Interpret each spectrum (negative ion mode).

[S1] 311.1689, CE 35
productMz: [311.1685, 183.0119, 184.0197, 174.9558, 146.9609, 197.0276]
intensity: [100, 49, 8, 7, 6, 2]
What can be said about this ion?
Likely formula C17H28O3S ([M-H]-, ion C17H27O3S-). Class: Benzene and substituted derivatives. Elutes at 566 s.
Annotated peaks: 183.0119 = C8H7O3S-; 184.0197 = C8H8O3S-•; 197.0276 = C9H9O3S-; 311.1685 = precursor
Structure candidates for C17H28O3S [M-H]-, most likely first: 4-undecan-3-ylbenzenesulfonic acid, CCCCCCCCC(CC)c1ccc(S(=O)(=O)O)cc1 0.12; 4-undecan-6-ylbenzenesulfonic acid, CCCCCC(CCCCC)c1ccc(S(=O)(=O)O)cc1 0.11; 4-undecan-2-ylbenzenesulfonic acid, CCCCCCCCCC(C)c1ccc(S(=O)(=O)O)cc1 0.06; C11-LAS, CCCCCCC(CCCC)c1ccc(S(=O)(=O)O)cc1 0.05; something else 0.66

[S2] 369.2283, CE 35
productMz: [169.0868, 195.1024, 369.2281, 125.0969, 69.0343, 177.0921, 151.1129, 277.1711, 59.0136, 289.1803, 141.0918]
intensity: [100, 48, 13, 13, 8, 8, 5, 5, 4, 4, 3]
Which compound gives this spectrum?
Neutral formula C20H34O6 ([M-H]-); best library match TXB2, SMILES CCCCCC(O)C=CC1OC(O)CC(O)C1CC=CCCCC(=O)O. Elutes at 567 s.
Annotated peaks: 59.0136 = C2H3O2- acetate or sugar cross-ring ion; 69.0343 = C4H5O-; 125.0969 = C8H13O-; 141.0918 = C8H13O2-; 151.1129 = C10H15O-; 169.0868 = C9H13O3-; 177.0921 = C11H13O2-; 195.1024 = C11H15O3-; 289.1803 = C18H25O3- (loss of C2H8O3); 369.2281 = precursor

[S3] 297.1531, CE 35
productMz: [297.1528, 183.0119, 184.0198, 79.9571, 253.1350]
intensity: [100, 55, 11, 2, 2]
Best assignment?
Likely formula C16H26O3S ([M-H]-, ion C16H25O3S-). Class: Benzene and substituted derivatives. Elutes at 567 s.
Annotated peaks: 183.0119 = C8H7O3S-; 184.0198 = C8H8O3S-•; 297.1528 = precursor
Structure candidates for C16H26O3S [M-H]-, most likely first: 4-decan-3-ylbenzenesulfonic acid, CCCCCCCC(CC)c1ccc(S(=O)(=O)O)cc1 0.19; 4-decan-2-ylbenzenesulfonic acid, CCCCCCCCC(C)c1ccc(S(=O)(=O)O)cc1 0.07; 4-decylbenzenesulfonic acid, CCCCCCCCCCc1ccc(S(=O)(=O)O)cc1 0.05; 4-decan-5-ylbenzenesulfonic acid, CCCCCC(CCCC)c1ccc(S(=O)(=O)O)cc1 0.04; C10-LAS, CCCCCCC(CCC)c1ccc(S(=O)(=O)O)cc1 0.04; something else 0.61

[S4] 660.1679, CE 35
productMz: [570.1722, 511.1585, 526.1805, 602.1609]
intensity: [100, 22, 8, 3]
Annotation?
Unassigned. Elutes at 568 s.

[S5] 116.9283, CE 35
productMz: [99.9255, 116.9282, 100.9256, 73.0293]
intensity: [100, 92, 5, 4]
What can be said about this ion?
Unknown. Elutes at 570 s.

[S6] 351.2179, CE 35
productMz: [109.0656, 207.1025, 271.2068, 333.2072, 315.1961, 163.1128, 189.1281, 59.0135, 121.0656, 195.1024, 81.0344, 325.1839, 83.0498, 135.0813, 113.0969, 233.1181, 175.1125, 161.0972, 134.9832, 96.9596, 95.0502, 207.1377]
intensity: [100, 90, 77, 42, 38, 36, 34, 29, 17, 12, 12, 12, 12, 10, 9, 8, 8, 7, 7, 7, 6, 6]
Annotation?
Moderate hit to Prostaglandin E2, CCCCCC(O)C=CC1C(O)CC(=O)C1CC=CCCCC(=O)O; C20H32O5 as [M-H]-. The formula is firmer than the structure. Ambiguous: prostaglandin h2 (CCCCCC(O)C=CC1C2CC(OO2)C1CC=CCCCC(=O)O) fits too. Compound class: Fatty Acyls. Elutes at 570 s.
Annotated peaks: 59.0135 = C2H3O2-; 95.0502 = C6H7O-; 109.0656 = C7H9O-; 113.0969 = C7H13O-; 121.0656 = C8H9O-; 135.0813 = C9H11O-; 161.0972 = C11H13O-; 163.1128 = C11H15O-; 175.1125 = C12H15O-; 189.1281 = C13H17O-; 207.1025 = C12H15O3-; 233.1181 = C14H17O3-; 271.2068 = C19H27O- (loss of CH4O4); 315.1961 = C20H27O3- (loss of 2 H2O); 333.2072 = C20H29O4- (loss of H2O)

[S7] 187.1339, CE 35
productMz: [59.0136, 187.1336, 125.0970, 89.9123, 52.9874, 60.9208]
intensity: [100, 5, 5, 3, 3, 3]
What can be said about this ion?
Ion formula C10H19O3-; adduct and structure open. Elutes at 570 s.
Annotated peaks: 59.0136 = C2H3O2-; 125.0970 = C8H13O- (loss of C2H6O2); 187.1336 = precursor

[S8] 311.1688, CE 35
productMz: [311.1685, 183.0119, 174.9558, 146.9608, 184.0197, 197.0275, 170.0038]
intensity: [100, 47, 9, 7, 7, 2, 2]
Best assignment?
Likely formula C17H28O3S ([M-H]-, ion C17H27O3S-). Class: Benzene and substituted derivatives. Elutes at 572 s.
Annotated peaks: 183.0119 = C8H7O3S-; 184.0197 = C8H8O3S-•; 197.0275 = C9H9O3S-; 311.1685 = precursor
Structure candidates for C17H28O3S [M-H]-, most likely first: 4-undecan-3-ylbenzenesulfonic acid, CCCCCCCCC(CC)c1ccc(S(=O)(=O)O)cc1 0.12; 4-undecan-6-ylbenzenesulfonic acid, CCCCCC(CCCCC)c1ccc(S(=O)(=O)O)cc1 0.11; 4-undecan-2-ylbenzenesulfonic acid, CCCCCCCCCC(C)c1ccc(S(=O)(=O)O)cc1 0.06; C11-LAS, CCCCCCC(CCCC)c1ccc(S(=O)(=O)O)cc1 0.05; something else 0.66

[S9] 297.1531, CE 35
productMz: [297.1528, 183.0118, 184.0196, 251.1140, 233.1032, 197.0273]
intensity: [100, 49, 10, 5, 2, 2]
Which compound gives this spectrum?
Likely formula C16H26O3S ([M-H]-, ion C16H25O3S-). Class: Benzene and substituted derivatives. Elutes at 572 s.
Annotated peaks: 183.0118 = C8H7O3S-; 184.0196 = C8H8O3S-•; 297.1528 = precursor
Structure candidates for C16H26O3S [M-H]-, most likely first: 4-decan-3-ylbenzenesulfonic acid, CCCCCCCC(CC)c1ccc(S(=O)(=O)O)cc1 0.07; 4-decan-2-ylbenzenesulfonic acid, CCCCCCCCC(C)c1ccc(S(=O)(=O)O)cc1 0.06; 4-decylbenzenesulfonic acid, CCCCCCCCCCc1ccc(S(=O)(=O)O)cc1 0.04; something else 0.83

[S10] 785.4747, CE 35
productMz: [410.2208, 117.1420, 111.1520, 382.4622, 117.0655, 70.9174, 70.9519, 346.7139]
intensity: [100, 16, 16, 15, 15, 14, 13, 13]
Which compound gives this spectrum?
No annotation. Elutes at 573 s.

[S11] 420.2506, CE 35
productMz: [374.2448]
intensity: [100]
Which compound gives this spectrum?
Ion formula C22H34N3O5-; adduct and structure open. Class: Benzene and substituted derivatives. Elutes at 573 s.
Annotated peaks: 374.2448 = C21H32N3O3- (loss of CH2O2)

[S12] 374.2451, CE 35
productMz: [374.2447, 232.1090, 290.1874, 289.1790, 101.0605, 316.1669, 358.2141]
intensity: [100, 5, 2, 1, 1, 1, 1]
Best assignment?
Ion formula C21H32N3O3-; adduct and structure open. Class: Benzene and substituted derivatives. Elutes at 573 s.
Annotated peaks: 101.0605 = C5H9O2-; 232.1090 = C12H14N3O2-; 289.1790 = C16H23N3O2-•; 290.1874 = C16H24N3O2- (loss of C5H8O); 316.1669 = C17H22N3O3- (loss of C4H10); 374.2447 = precursor

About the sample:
Species: Homo sapiens
MS platform: Thermo Fusion Tribrid Orbitrap
Preparation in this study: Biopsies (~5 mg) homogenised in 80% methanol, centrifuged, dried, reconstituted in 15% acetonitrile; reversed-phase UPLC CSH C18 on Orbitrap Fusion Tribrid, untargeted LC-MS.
Material: colon biopsy
Treatment: before FMT-AID
Clinical group: ulcerative colitis
Run details: sample source: Biopsy; chromatography: Reversed phase; ACQUITY UPLC CSH C18 (100 x 1 mm, 1.7 um)
Study: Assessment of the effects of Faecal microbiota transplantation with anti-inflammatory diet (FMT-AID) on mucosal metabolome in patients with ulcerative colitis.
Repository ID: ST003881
